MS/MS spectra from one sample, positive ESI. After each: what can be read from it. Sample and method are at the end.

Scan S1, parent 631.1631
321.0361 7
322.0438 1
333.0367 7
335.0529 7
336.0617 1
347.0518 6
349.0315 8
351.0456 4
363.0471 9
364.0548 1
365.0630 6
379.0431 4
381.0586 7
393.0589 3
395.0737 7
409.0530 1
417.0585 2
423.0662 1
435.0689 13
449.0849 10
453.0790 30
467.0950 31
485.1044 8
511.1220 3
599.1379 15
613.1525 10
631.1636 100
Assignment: Ion C28H32NaO15+, likely [M+Na]+ of C28H32O15; structure open. (p = 0.92). Retention time: 183 s.

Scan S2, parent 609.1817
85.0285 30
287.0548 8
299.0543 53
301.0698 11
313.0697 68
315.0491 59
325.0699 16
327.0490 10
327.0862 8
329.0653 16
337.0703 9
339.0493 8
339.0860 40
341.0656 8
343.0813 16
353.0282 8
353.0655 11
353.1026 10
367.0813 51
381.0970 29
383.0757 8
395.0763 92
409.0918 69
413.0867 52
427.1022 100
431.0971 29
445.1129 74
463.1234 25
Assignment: Ion C28H33O15+, likely [M+H]+ of C28H32O15; structure open. (p = 0.98). Retention time: 183 s.

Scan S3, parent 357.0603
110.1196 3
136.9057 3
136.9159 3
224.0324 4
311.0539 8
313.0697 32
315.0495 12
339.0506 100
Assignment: The ion is C18H13O8+. (p = 0.97). Retention time: 190 s.

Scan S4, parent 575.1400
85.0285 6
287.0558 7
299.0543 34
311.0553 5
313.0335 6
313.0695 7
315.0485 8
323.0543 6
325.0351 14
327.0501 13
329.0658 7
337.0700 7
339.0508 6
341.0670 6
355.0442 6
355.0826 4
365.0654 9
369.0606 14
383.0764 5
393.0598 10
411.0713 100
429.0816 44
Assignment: Ion C27H27O14+, likely [M+H]+ of C27H26O14; structure open. (p = 0.98). Retention time: 185 s.

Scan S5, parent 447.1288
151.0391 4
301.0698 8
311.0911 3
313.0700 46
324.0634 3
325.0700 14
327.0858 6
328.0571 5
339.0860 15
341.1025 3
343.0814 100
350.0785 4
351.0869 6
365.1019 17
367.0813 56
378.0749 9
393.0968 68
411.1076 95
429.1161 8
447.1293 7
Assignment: The ion is C22H23O10+. Likely class: Flavonoids. (p = 1.00). Retention time: 180 s.

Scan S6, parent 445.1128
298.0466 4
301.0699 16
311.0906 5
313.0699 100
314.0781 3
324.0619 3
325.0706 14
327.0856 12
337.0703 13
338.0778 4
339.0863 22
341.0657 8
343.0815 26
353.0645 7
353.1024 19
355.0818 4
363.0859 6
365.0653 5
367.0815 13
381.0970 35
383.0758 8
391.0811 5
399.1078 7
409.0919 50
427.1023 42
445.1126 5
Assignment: The ion is C22H21O10+. Likely class: Flavonoids. (p = 1.00). Retention time: 193 s.

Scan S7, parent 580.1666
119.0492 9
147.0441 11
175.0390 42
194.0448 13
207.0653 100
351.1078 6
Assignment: Ion C26H30NO14+, likely [M+H]+ of C26H29NO14; structure open. Likely class: Cinnamic acids and derivatives. (p = 0.75). Retention time: 192 s.

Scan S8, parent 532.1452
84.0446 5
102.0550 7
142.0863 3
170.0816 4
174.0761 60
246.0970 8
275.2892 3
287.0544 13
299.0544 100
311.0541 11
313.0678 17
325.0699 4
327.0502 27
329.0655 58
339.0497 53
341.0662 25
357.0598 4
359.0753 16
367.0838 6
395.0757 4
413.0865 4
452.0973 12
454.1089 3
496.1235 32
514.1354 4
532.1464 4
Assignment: Ion formula probably C25H26NO12+. (p = 0.77). Retention time: 176 s.

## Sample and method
Sample origin: Zea mays, Bacillus subtilis
Mass spectrometer: Q-Exactive
Preparation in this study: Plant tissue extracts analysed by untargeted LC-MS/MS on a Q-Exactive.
Material: sprout
Time: time point T2
Project: Corn Time Laps II
